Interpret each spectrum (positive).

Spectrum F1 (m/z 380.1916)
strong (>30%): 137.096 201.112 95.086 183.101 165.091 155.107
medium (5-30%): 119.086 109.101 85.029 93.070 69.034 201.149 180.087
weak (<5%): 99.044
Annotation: Likely formula C16H26O9 ([M+NH4]+, ion C16H30NO9+). CE 27.5.

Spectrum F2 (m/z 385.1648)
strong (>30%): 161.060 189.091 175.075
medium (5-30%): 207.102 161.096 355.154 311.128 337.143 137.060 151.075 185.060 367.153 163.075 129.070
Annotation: The ion is C22H25O6+. CE 27.5.

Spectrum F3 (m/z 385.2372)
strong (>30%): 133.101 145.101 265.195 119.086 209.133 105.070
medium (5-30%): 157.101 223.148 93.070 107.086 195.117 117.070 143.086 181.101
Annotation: The ion is C24H33O4+. CE 27.5.

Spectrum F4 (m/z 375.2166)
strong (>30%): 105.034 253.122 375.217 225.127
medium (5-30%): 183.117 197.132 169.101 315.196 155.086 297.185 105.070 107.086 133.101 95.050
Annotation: The ion is C22H31O5+. CE 27.5.

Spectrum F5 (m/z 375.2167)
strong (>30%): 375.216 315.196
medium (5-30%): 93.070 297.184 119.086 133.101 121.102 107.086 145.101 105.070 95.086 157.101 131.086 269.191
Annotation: The ion is C22H31O5+. CE 27.5.

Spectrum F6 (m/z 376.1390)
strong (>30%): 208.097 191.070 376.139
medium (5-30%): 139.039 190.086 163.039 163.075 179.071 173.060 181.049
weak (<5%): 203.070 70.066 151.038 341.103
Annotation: The ion is C19H22NO7+. Likely class: Flavonoids. CE 27.5.

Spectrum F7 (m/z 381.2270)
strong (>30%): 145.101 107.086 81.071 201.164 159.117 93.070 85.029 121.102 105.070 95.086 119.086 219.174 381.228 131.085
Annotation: The ion is C21H33O6+. CE 27.5.

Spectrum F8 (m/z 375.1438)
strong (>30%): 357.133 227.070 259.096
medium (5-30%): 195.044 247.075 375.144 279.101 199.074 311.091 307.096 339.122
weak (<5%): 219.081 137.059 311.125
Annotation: The ion is C20H23O7+. CE 27.5.

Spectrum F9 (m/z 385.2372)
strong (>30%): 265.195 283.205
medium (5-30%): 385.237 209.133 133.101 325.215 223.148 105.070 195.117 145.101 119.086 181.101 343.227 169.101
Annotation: The ion is C24H33O4+. CE 27.5.

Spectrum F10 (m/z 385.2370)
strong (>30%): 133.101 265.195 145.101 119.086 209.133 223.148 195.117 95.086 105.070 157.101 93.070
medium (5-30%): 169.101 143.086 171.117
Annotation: The ion is C24H33O4+. CE 27.5.

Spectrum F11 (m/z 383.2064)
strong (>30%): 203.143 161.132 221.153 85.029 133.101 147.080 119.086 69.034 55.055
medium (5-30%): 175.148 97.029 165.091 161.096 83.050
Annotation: Likely formula C20H30O7 ([M+H]+, ion C20H31O7+). CE 27.5.
Structure candidates for C20H30O7 [M+H]+, most likely first: CC1(C)CC2C3=CC(=O)CC3(C)C(OC3OC(CO)C(O)C(O)C3O)C2C1: 0.26; C=C(C)C1C=C2C(=CC(OC3OC(CO)C(O)C(O)C3O)C(O)C2C)CC1: 0.14; none of these: 0.60

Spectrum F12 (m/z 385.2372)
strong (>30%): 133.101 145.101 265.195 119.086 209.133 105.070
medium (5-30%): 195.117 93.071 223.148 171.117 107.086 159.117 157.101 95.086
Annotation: The ion is C24H33O4+. CE 27.5.

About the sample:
Source given for the study: Taxus wallichiana var. chinensis
Acquired on: Q Exactive
Dataset: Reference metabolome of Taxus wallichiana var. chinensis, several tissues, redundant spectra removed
